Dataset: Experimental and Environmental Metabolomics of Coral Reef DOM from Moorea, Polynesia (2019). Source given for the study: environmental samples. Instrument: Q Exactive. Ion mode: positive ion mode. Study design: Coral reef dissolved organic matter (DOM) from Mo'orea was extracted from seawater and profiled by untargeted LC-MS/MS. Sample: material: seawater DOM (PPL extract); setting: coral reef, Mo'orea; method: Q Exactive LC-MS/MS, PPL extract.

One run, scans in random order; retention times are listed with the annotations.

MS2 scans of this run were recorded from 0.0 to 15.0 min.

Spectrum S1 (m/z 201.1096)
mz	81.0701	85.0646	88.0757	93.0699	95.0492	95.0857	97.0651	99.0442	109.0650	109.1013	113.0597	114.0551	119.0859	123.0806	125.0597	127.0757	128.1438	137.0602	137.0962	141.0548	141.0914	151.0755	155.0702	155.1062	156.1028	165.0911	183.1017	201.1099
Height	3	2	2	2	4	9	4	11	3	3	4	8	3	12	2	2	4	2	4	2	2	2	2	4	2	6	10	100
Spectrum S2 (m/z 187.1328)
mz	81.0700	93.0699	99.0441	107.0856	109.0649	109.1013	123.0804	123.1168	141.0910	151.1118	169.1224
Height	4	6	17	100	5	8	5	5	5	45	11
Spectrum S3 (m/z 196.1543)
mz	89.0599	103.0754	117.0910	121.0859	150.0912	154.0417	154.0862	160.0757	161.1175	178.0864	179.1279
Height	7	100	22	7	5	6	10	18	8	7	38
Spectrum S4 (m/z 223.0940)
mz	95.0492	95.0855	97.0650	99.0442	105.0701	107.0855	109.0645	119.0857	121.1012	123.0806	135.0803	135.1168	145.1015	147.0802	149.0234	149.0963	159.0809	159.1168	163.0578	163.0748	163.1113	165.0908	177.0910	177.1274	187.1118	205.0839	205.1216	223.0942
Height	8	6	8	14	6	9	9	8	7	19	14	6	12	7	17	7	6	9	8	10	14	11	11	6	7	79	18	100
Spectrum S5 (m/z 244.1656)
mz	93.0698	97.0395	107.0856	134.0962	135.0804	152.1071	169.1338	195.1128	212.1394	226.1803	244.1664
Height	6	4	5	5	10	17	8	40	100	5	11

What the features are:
S1 (201.1096): Likely formula C8H18O4 ([M+Na]+, ion C8H18NaO4+). Another ion of the same compound would help confirm this. Retention time: 2.7 min.
Annotated peaks: 81.0701 = C6H9+ | 85.0646 = C5H9O+ | 93.0699 = C7H9+ | 95.0492 = C6H7O+ | 95.0857 = C7H11+ | 97.0651 = C6H9O+ | 99.0442 = C5H7O2+ | 109.0650 = C7H9O+ (loss of CH9NaO3) | 109.1013 = C8H13+ (loss of H5NaO4) | 113.0597 = C6H9O2+ (loss of C2H9NaO2) | 123.0806 = C8H11O+ (loss of H7NaO3) | 127.0757 = C7H11O2+ (loss of CH7NaO2) | 141.0914 = C8H13O2+ (loss of H5NaO2) | 201.1099 = C8H18NaO4+ precursor
S2 (187.1328): Likely formula C10H18O3 ([M+H]+, ion C10H19O3+). Retention time: 3.6 min.
Annotated peaks: 81.0700 = C6H9+ | 93.0699 = C7H9+ (loss of C3H10O3) | 99.0441 = C5H7O2+ (loss of C5H12O) | 107.0856 = C8H11+ (loss of C2H8O3) | 109.0649 = C7H9O+ (loss of C3H10O2) | 109.1013 = C8H13+ (loss of C2H6O3) | 123.0804 = C8H11O+ (loss of C2H8O2) | 123.1168 = C9H15+ (loss of CH2O2 + H2O) | 141.0910 = C8H13O2+ (loss of C2H6O) | 151.1118 = C10H15O+ (loss of 2 H2O) | 169.1224 = C10H17O2+ (loss of H2O)
S3 (196.1543): Likely formula C8H18O4 ([M+NH4]+, ion C8H22NO4+). Retention time: 2.7 min.
Structure candidates for C8H18O4 [M+NH4]+, most likely first: 2-(2-(2-ethoxyethoxy)ethoxy)ethanol, COCCOCCOCCOC: 0.08 | 3-[3-(2-hydroxyethoxy)propoxy]propan-1-ol, OCCCOCCCOCCO: 0.03 | 1-[1-(2-hydroxyethoxy)propan-2-yloxy]propan-2-ol, CC(O)COC(C)COCCO (in silico): 0.03 | something else: 0.86
Annotated peaks: 89.0599 = C4H9O2+ | 103.0754 = C5H11O2+ (loss of C3H11NO2) | 117.0910 = C6H13O2+ (loss of C2H9NO2) | 161.1175 = C8H17O3+ (loss of H2O + NH3) | 179.1279 = C8H19O4+ (loss of NH3)
S4 (223.0940): Ion formula C10H16NaO4+; adduct and structure open. Another ion of the same compound would help confirm this. Retention time: 4.0 min.
Annotated peaks: 95.0492 = C6H7O+ | 95.0855 = C7H11+ | 97.0650 = C6H9O+ | 99.0442 = C5H7O2+ | 105.0701 = C8H9+ | 107.0855 = C8H11+ | 109.0645 = C7H9O+ | 119.0857 = C9H11+ | 123.0806 = C8H11O+ | 135.0803 = C9H11O+ (loss of CH5NaO3) | 147.0802 = C10H11O+ (loss of H5NaO3) | 149.0963 = C10H13O+ (loss of H3NaO3) | 163.0748 = C10H11O2+ (loss of H5NaO2) | 165.0908 = C10H13O2+ (loss of H3NaO2) | 205.0839 = C10H14NaO3+ (loss of H2O) | 223.0942 = C10H16NaO4+ precursor
S5 (244.1656): Likely formula C11H21N3O3 ([M+H]+, ion C11H22N3O3+). Retention time: 2.7 min.
Annotated peaks: 93.0698 = C7H9+ | 97.0395 = C4H5N2O+ | 107.0856 = C8H11+ | 134.0962 = C9H12N+ | 135.0804 = C9H11O+ | 152.1071 = C9H14NO+ (loss of C2H8N2O2) | 169.1338 = C9H17N2O+ (loss of C2H5NO2) | 195.1128 = C10H15N2O2+ (loss of CH7NO) | 212.1394 = C10H18N3O2+ (loss of CH4O) | 244.1664 = C11H22N3O3+ precursor
